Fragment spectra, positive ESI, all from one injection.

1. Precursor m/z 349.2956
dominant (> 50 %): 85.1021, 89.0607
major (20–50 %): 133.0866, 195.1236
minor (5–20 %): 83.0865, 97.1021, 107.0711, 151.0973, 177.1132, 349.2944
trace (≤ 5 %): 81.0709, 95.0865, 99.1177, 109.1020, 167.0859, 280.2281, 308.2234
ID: Ion C19H41O5+, likely [M+H]+ of C19H40O5; structure open. Class: Organooxygen compounds. Retention time: 437 s.
Annotated peaks: 83.0865 C6H11+ | 85.1021 C6H13+ | 97.1021 C7H13+ | 99.1177 C7H15+ | 107.0711 C4H11O3+ | 151.0973 C6H15O4+ | 195.1236 C8H19O5+ | 349.2944 precursor
Possible structures for C19H40O5 [M+H]+ (probability): 2-[2-[2-(2-undecoxyethoxy)ethoxy]ethoxy]ethanol, CCCCCCCCCCCOCCOCCOCCOCCO: 0.43 | 2-[2-[2-[2-(3-methyldecoxy)ethoxy]ethoxy]ethoxy]ethanol, CCCCCCCC(C)CCOCCOCCOCCOCCO: 0.06 | 2-[2-[2-[2-(2-methyldecoxy)ethoxy]ethoxy]ethoxy]ethanol, CCCCCCCCC(C)COCCOCCOCCOCCO: 0.05 | 2-[2-[2-[2-(9-methyldecoxy)ethoxy]ethoxy]ethoxy]ethanol, CC(C)CCCCCCCCOCCOCCOCCOCCO: 0.04 | 2-[2-[2-[2-(4-methyldecoxy)ethoxy]ethoxy]ethoxy]ethanol, CCCCCCC(C)CCCOCCOCCOCCOCCO: 0.03 | none of these: 0.39

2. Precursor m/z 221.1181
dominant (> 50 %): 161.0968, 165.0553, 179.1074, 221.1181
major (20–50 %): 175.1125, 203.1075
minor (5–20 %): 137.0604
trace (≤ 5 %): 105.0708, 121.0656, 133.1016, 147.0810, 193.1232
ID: The ion is C13H17O3+. Retention time: 438 s.
Annotated peaks: 137.0604 C8H9O2+ | 161.0968 C11H13O+ | 165.0553 C9H9O3+ | 175.1125 C12H15O+ | 179.1074 C11H15O2+ | 193.1232 C12H17O2+ | 203.1075 C13H15O2+ | 221.1181 precursor

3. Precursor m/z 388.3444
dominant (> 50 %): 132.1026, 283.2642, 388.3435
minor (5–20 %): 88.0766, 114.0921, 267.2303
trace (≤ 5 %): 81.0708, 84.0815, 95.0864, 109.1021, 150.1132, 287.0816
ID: Ion C22H46NO4+, likely [M+H]+ of C22H45NO4; structure open. Class: Fatty Acyls. Retention time: 440 s.
Annotated peaks: 88.0766 C4H10NO+ | 95.0864 C7H11+ | 114.0921 C6H12NO+ | 132.1026 C6H14NO2+ | 283.2642 C18H35O2+ | 388.3435 precursor
Possible structures for C22H45NO4 [M+H]+ (probability): 2-[bis(2-hydroxyethyl)amino]ethyl hexadecanoate, CCCCCCCCCCCCCCCC(=O)OCCN(CCO)CCO: 0.43 | none of these: 0.57

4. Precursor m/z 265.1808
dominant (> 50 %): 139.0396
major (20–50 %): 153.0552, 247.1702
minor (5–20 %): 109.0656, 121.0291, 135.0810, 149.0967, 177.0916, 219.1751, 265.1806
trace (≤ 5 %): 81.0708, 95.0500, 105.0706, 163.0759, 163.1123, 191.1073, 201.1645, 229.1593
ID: The ion is C16H25O3+. Retention time: 440 s.
Annotated peaks: 81.0708 C6H9+ | 109.0656 C7H9O+ | 121.0291 C7H5O2+ | 135.0810 C9H11O+ | 139.0396 C7H7O3+ | 149.0967 C10H13O+ | 153.0552 C8H9O3+ | 163.1123 C11H15O+ | 177.0916 C11H13O2+ | 191.1073 C12H15O2+ | 219.1751 C15H23O+ | 247.1702 C16H23O2+ | 265.1806 precursor

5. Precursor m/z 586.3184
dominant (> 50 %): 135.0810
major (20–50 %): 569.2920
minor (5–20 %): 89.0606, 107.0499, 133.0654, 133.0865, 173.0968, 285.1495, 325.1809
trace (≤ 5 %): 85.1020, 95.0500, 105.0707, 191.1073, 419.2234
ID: Ion C36H44NO6+, likely [M+NH4]+ of C36H40O6; structure open. Class: Benzene and substituted derivatives. Retention time: 441 s.
Annotated peaks: 107.0499 C7H7O+ | 133.0654 C9H9O+ | 135.0810 C9H11O+ | 173.0968 C12H13O+ | 191.1073 C12H15O2+ | 285.1495 C18H21O3+ | 325.1809 C21H25O3+ | 569.2920 C36H41O6+
Possible structures for C36H40O6 [M+NH4]+ (probability): CC(C)(c1ccc(O)cc1)c1ccc(OCC(O)COc2ccc(C(C)(C)c3ccc(OCC4CO4)cc3)cc2)cc1: 0.39 | CC1(C)c2ccc(cc2)OCC(O)COc2ccc(cc2)C(C)(C)c2ccc(cc2)OCC(O)COc2ccc1cc2: 0.32 | none of these: 0.29

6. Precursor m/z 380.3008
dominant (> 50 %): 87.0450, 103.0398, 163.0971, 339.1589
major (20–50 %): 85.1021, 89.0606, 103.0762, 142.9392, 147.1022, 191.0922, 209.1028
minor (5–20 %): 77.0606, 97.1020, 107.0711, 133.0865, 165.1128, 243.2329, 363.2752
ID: Ion C19H42NO6+, likely [M+NH4]+ of C19H38O6; structure open. Class: Carboxylic acids and derivatives. Retention time: 441 s.
Annotated peaks: 77.0606 C3H9O2+ | 85.1021 C6H13+ | 87.0450 C4H7O2+ | 89.0606 C4H9O2+ | 97.1020 C7H13+ | 103.0398 C4H7O3+ | 103.0762 C5H11O2+ | 107.0711 C4H11O3+ | 133.0865 C6H13O3+ | 147.1022 C7H15O3+ | 163.0971 C7H15O4+ | 165.1128 C7H17O4+ | 191.0922 C8H15O5+ | 209.1028 C8H17O6+ | 243.2329 C15H31O2+ | 363.2752 C19H39O6+
Possible structures for C19H38O6 [M+NH4]+ (probability): 2-[2-[2-(2-undecoxyethoxy)ethoxy]ethoxy]acetic acid, CCCCCCCCCCCOCCOCCOCCOCC(=O)O: 0.41 | none of these: 0.59

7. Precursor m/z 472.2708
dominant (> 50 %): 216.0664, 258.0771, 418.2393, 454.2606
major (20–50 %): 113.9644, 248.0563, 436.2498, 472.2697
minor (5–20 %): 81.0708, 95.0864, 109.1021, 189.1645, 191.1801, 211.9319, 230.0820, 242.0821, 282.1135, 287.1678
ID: The ion is C27H38NO6+. Retention time: 441 s.
Annotated peaks: 81.0708 C6H9+ | 95.0864 C7H11+ | 109.1021 C8H13+ | 189.1645 C14H21+ | 191.1801 C14H23+ | 216.0664 C12H10NO3+ | 230.0820 C13H12NO3+ | 242.0821 C14H12NO3+ | 248.0563 C12H10NO5+ | 258.0771 C14H12NO4+ | 282.1135 C17H16NO3+ | 418.2393 C27H32NO3+ | 436.2498 C27H34NO4+ | 454.2606 C27H36NO5+ | 472.2697 precursor

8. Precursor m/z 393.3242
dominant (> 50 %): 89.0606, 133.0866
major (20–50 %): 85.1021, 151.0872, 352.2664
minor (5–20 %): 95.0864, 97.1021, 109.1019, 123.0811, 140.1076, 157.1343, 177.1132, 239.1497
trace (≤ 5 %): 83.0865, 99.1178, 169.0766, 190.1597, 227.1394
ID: Ion C21H45O6+, likely [M+H]+ of C21H44O6; structure open. Class: Organooxygen compounds. Retention time: 442 s.
Annotated peaks: 83.0865 C6H11+ | 85.1021 C6H13+ | 95.0864 C7H11+ | 97.1021 C7H13+ | 99.1178 C7H15+ | 109.1019 C8H13+ | 123.0811 C8H11O+ | 239.1497 C10H23O6+
Possible structures for C21H44O6 [M+H]+ (probability): 2-[2-[2-[2-(2-undecoxyethoxy)ethoxy]ethoxy]ethoxy]ethanol, CCCCCCCCCCCOCCOCCOCCOCCOCCO: 0.51 | CCCCCCCCC(C)COCCOCCOCCOCCOCCO: 0.04 | CCCCCCCC(C)CCOCCOCCOCCOCCOCCO: 0.03 | CCCCCCC(C)CCCOCCOCCOCCOCCOCCO: 0.03 | none of these: 0.39

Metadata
Listed for the study as a whole: Epicoccum, Bacillus
MS platform: Q Exactive
Study design: Crude extracts of fungal and bacterial strains isolated from citrus trees under high citrus greening (HLB) pressure were profiled by LC-MS. All strains inhibited Liberibacter crescens in vitro. The design has no replicated comparison groups.
Preparation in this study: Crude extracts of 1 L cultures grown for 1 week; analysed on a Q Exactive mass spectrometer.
Material: crude extract of culture
Time: 1 week
Project: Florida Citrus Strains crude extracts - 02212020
Tags: citrus
